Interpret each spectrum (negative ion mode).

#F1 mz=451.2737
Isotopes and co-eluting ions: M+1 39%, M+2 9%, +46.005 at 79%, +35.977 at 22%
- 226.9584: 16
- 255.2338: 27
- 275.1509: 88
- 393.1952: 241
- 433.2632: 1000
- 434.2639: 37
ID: No confident match or formula. Elutes at 6.7 min. Energy setting: 30.

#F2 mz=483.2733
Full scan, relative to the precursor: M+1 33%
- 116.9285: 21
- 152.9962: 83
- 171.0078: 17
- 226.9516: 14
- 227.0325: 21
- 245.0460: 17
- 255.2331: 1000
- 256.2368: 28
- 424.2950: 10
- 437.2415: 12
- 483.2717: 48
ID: Lipid: LPG 16:0 (C22H45O9P, [M-H]-). Elutes at 6.7 min. Energy setting: 30.
Peak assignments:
m/z 152.9962 C3H6O5P-
m/z 255.2331 C16H31O2-
m/z 483.2717 C22H44O9P- (precursor)

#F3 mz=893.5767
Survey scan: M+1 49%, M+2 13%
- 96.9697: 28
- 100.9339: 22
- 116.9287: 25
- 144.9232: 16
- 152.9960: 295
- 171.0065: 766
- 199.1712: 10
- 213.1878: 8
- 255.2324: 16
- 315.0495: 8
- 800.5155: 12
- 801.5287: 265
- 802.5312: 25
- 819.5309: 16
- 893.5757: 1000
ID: No annotation. Elutes at 6.7 min. Energy setting: 30.

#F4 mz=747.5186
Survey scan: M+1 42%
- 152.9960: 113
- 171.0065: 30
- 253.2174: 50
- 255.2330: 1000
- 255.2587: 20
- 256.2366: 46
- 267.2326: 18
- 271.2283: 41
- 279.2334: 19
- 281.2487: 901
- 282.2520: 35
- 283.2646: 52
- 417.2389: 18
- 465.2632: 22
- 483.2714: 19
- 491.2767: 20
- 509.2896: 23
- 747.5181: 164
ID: Fragments are those of a phosphatidylglycerol (or its isomer BMP). Mass fits PG 16:0_18:1, C40H77O10P, as [M-H]-. Elutes at 6.8 min. Energy setting: 30.
Peak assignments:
m/z 152.9960 C3H6O5P-
m/z 253.2174 C16H29O2-
m/z 255.2330 C16H31O2-
m/z 271.2283 C16H31O3-
m/z 281.2487 C18H33O2-
m/z 283.2646 C18H35O2-
m/z 747.5181 C40H76O10P- (precursor)

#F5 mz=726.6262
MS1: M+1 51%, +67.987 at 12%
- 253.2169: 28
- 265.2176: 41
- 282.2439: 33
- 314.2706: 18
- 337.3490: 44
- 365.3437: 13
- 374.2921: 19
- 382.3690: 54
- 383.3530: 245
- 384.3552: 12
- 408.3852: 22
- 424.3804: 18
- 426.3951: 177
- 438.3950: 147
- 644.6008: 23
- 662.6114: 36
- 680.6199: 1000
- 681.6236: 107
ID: Composition C43H84NO7-; not identified further. Confidence 1.00. Elutes at 6.8 min. Energy setting: 30.
Peak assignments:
m/z 265.2176 C17H29O2-
m/z 382.3690 C24H48NO2-
m/z 383.3530 C24H47O3-
m/z 426.3951 C26H52NO3-
m/z 438.3950 C27H52NO3-
m/z 680.6199 C42H82NO5- (CH2O2 lost)

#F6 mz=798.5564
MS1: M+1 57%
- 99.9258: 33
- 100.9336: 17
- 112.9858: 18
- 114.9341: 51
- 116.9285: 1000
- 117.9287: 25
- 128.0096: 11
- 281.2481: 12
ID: Unassigned. Elutes at 6.8 min. Energy setting: 30.

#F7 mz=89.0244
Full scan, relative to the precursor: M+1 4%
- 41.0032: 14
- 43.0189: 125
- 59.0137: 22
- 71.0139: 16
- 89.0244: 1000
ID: Composition C3H5O3-; not identified further. Confidence 1.00. Elutes at 6.8 min. Energy setting: 30.
Peak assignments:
m/z 41.0032 C2HO- (CH4O2 lost)
m/z 43.0189 C2H3O- (CH2O2 lost)
m/z 59.0137 C2H3O2- (CH2O lost)
m/z 71.0139 C3H3O2- (H2O lost)
m/z 89.0244 C3H5O3- (precursor)

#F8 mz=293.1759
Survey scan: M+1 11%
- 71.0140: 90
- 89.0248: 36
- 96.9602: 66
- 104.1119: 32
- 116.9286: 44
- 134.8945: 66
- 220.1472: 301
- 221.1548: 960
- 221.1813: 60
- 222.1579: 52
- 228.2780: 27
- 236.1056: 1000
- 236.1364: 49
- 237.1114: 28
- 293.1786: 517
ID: Unknown. Elutes at 6.8 min. Energy setting: 30.

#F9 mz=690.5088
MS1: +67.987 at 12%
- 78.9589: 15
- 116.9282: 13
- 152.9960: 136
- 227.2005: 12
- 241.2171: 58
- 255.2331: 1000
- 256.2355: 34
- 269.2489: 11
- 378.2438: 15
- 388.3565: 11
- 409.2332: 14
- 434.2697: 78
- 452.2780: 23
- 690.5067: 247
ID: Composition C37H73NO8P-; not identified further. Class: Glycerophospholipids. Confidence 1.00. Elutes at 6.8 min. Energy setting: 30.
Peak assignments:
m/z 152.9960 C3H6O5P-
m/z 241.2171 C15H29O2-
m/z 255.2331 C16H31O2-
m/z 690.5067 C37H73NO8P- (precursor)

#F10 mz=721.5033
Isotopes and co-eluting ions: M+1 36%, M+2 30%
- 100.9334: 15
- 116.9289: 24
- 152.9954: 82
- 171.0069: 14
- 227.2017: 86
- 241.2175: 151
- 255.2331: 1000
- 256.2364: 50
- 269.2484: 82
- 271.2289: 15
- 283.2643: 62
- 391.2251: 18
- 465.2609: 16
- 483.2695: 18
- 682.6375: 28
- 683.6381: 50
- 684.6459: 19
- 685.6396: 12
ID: Fragments are those of a phosphatidylglycerol (or its isomer BMP). Mass fits PG 16:0_16:0, C38H75O10P, as [M-H]-. Elutes at 6.8 min. Energy setting: 30.
Peak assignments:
m/z 152.9954 C3H6O5P-
m/z 227.2017 C14H27O2-
m/z 241.2175 C15H29O2-
m/z 255.2331 C16H31O2-
m/z 269.2484 C17H33O2-
m/z 283.2643 C18H35O2-

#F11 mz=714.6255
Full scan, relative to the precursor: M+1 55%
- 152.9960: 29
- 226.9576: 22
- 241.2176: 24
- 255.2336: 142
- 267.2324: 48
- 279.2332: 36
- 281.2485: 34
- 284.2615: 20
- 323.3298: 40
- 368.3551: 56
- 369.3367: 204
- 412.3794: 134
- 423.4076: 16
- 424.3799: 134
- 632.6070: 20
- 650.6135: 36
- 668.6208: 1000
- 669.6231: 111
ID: Composition C42H84NO7-; not identified further. Class: Sphingolipids. Confidence 1.00. Elutes at 6.8 min. Energy setting: 30.
Peak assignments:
m/z 255.2336 C16H31O2-
m/z 267.2324 C17H31O2-
m/z 369.3367 C23H45O3-
m/z 412.3794 C25H50NO3-
m/z 424.3799 C26H50NO3-
m/z 668.6208 C41H82NO5- (CH2O2 lost)

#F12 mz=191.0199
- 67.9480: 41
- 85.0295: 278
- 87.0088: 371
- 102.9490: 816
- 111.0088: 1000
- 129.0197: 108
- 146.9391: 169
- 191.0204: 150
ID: C6H8O7, seen as [M-H]-. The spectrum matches Citric acid, O=C(O)CC(O)(CC(=O)O)C(=O)O (MSI level 2). Class: Organic acids and derivatives / Carboxylic acids and derivatives. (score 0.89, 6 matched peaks). Elutes at 6.8 min. Energy setting: 30.
Peak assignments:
m/z 85.0295 C4H5O2-
m/z 87.0088 C3H3O3-
m/z 111.0088 C5H3O3- (CH4O4 lost)
m/z 129.0197 C5H5O4- (CH2O3 lost)
m/z 191.0204 C6H7O7- (precursor)

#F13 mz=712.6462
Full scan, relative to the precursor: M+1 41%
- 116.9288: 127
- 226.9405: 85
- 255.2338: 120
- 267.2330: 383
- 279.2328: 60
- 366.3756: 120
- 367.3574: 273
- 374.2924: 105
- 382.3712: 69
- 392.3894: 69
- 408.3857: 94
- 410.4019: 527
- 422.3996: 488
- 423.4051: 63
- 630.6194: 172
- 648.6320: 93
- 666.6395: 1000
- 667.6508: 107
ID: Composition C43H86NO6-; not identified further. Confidence 1.00. Elutes at 6.8 min. Energy setting: 30.
Peak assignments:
m/z 255.2338 C16H31O2-
m/z 267.2330 C17H31O2-
m/z 279.2328 C18H31O2-
m/z 367.3574 C24H47O2-
m/z 374.2924 C20H40NO5-
m/z 392.3894 C26H50NO-
m/z 408.3857 C26H50NO2-
m/z 422.3996 C27H52NO2-
m/z 630.6194 C42H80NO2- (CH6O4 lost)
m/z 648.6320 C42H82NO3- (CH2O2 + H2O lost)
m/z 666.6395 C42H84NO4- (CH2O2 lost)

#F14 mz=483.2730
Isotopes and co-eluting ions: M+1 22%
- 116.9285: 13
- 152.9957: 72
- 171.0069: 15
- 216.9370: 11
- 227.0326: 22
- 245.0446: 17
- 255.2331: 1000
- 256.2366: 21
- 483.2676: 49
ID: [M-H]- of LPG 16:0, C22H45O9P (rule-based lipid annotation). Branching and the place of the chain on the backbone are not determined. Elutes at 6.8 min. Energy setting: 30.
Peak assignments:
m/z 152.9957 C3H6O5P-
m/z 255.2331 C16H31O2-
m/z 483.2676 C22H44O9P- (precursor)

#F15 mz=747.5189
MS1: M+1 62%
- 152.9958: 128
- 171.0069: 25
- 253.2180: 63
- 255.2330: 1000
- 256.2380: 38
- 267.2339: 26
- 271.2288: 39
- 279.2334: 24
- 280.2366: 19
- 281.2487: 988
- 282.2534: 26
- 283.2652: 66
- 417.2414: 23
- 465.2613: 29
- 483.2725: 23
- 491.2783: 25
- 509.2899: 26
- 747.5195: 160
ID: Head-group and chain ions give phosphatidylglycerol (or its isomer BMP): PG 16:0_18:1, C40H77O10P, [M-H]-. Elutes at 6.8 min. Energy setting: 30.
Peak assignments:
m/z 152.9958 C3H6O5P-
m/z 253.2180 C16H29O2-
m/z 255.2330 C16H31O2-
m/z 281.2487 C18H33O2-
m/z 283.2652 C18H35O2-
m/z 747.5195 C40H76O10P- (precursor)

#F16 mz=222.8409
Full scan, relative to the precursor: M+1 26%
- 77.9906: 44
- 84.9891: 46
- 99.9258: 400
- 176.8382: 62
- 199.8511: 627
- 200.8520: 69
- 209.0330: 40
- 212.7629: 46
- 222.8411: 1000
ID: No annotation. Elutes at 6.8 min. Energy setting: 30.

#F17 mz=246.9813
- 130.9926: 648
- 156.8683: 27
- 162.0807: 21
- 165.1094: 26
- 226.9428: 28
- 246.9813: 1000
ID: No confident match or formula. Elutes at 6.8 min. Energy setting: 30.

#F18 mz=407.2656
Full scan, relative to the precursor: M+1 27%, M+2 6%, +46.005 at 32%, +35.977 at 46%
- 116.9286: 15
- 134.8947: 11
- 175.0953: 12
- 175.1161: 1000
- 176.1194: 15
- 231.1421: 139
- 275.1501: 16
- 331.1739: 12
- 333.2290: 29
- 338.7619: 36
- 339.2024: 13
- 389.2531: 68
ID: No confident match or formula. Elutes at 6.8 min. Energy setting: 30.

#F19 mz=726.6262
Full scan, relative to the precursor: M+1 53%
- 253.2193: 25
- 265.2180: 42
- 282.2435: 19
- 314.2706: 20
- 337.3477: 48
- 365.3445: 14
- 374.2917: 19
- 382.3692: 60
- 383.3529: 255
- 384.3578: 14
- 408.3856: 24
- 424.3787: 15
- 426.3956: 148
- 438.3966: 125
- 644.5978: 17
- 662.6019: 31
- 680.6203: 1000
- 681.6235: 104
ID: Composition C43H84NO7-; not identified further. Confidence 1.00. Elutes at 6.8 min. Energy setting: 30.
Peak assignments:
m/z 265.2180 C17H29O2-
m/z 337.3477 C23H45O-
m/z 382.3692 C24H48NO2-
m/z 383.3529 C24H47O3-
m/z 426.3956 C26H52NO3-
m/z 438.3966 C27H52NO3-
m/z 680.6203 C42H82NO5- (CH2O2 lost)

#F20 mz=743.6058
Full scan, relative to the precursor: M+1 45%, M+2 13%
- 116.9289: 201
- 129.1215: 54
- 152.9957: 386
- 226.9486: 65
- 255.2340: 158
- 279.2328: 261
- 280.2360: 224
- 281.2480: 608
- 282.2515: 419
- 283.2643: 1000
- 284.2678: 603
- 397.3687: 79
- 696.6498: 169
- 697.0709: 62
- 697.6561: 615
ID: Unknown. Elutes at 6.8 min. Energy setting: 30.

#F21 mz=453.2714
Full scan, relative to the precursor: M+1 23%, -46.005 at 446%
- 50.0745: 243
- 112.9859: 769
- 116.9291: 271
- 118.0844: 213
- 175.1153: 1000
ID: No confident match or formula. Elutes at 6.8 min. Energy setting: 30.

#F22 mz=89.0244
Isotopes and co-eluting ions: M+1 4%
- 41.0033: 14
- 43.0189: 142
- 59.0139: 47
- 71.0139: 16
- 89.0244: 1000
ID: Composition C3H5O3-; not identified further. Confidence 1.00. Elutes at 6.8 min. Energy setting: 30.
Peak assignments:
m/z 41.0033 C2HO- (CH4O2 lost)
m/z 43.0189 C2H3O- (CH2O2 lost)
m/z 59.0139 C2H3O2- (CH2O lost)
m/z 71.0139 C3H3O2- (H2O lost)
m/z 89.0244 C3H5O3- (precursor)

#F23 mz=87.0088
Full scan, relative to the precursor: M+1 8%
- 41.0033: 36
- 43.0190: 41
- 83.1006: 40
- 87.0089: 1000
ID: Composition C3H3O3-; not identified further. Confidence 1.00. Elutes at 6.9 min. Energy setting: 30.
Peak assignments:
m/z 41.0033 C2HO- (CH2O2 lost)
m/z 43.0190 C2H3O- (CO2 lost)
m/z 87.0089 C3H3O3- (precursor)

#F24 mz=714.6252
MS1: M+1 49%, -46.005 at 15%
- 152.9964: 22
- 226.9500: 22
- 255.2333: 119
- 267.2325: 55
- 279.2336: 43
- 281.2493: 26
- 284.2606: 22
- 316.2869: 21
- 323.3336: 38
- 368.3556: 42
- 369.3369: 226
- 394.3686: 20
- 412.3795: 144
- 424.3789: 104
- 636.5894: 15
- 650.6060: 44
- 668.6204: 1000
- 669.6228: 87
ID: Composition C42H84NO7-; not identified further. Class: Sphingolipids. Confidence 1.00. Elutes at 6.9 min. Energy setting: 30.
Peak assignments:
m/z 255.2333 C16H31O2-
m/z 267.2325 C17H31O2-
m/z 279.2336 C18H31O2-
m/z 369.3369 C23H45O3-
m/z 412.3795 C25H50NO3-
m/z 424.3789 C26H50NO3-
m/z 668.6204 C41H82NO5- (CH2O2 lost)

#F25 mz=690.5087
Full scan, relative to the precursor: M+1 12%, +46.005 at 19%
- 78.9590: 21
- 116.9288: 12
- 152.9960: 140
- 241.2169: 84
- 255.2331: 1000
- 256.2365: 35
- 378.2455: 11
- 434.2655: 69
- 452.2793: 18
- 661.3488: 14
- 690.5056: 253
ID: Composition C37H73NO8P-; not identified further. Class: Glycerophospholipids. Confidence 1.00. Elutes at 6.9 min. Energy setting: 30.
Peak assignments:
m/z 152.9960 C3H6O5P-
m/z 241.2169 C15H29O2-
m/z 255.2331 C16H31O2-
m/z 690.5056 C37H73NO8P- (precursor)

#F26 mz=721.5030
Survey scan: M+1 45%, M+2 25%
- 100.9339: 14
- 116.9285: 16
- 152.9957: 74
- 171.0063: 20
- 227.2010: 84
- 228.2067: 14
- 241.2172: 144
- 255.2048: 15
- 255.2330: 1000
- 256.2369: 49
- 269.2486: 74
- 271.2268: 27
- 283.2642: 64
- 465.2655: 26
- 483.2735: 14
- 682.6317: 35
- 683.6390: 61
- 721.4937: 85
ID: Lipid: PG 16:0_16:0 (C38H75O10P, [M-H]-). Elutes at 6.9 min. Energy setting: 30.
Peak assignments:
m/z 152.9957 C3H6O5P-
m/z 227.2010 C14H27O2-
m/z 241.2172 C15H29O2-
m/z 255.2330 C16H31O2-
m/z 269.2486 C17H33O2-
m/z 283.2642 C18H35O2-

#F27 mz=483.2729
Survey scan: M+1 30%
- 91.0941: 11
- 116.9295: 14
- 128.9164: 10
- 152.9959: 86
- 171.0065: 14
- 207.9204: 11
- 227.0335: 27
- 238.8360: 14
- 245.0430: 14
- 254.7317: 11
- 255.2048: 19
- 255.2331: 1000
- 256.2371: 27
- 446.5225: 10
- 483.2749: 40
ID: Lipid: LPG 16:0 (C22H45O9P, [M-H]-). Elutes at 6.9 min. Energy setting: 30.
Peak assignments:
m/z 152.9959 C3H6O5P-
m/z 255.2331 C16H31O2-
m/z 483.2749 C22H44O9P- (precursor)

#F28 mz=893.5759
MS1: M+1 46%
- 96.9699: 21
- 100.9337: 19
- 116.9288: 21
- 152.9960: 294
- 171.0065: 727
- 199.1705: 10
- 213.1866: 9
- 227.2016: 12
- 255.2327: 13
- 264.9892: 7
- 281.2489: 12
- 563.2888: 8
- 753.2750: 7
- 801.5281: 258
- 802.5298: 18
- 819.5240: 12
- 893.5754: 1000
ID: Not annotated. Elutes at 6.9 min. Energy setting: 30.

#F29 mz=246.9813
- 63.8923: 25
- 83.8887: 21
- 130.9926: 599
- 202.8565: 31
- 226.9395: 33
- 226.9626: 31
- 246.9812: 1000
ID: Not annotated. Elutes at 6.9 min. Energy setting: 30.

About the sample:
Organism: Lacticaseibacillus casei
Mass spectrometer: Thermo Orbitrap Exploris 120
Sample metadata: dose: 1.5 mM; treatment: hydrogen peroxide oxidative stress; genotype: evolved strain; material: bacterial cells; method: negative ion mode, reversed phase; time: 2 hours; medium: MRS
Study: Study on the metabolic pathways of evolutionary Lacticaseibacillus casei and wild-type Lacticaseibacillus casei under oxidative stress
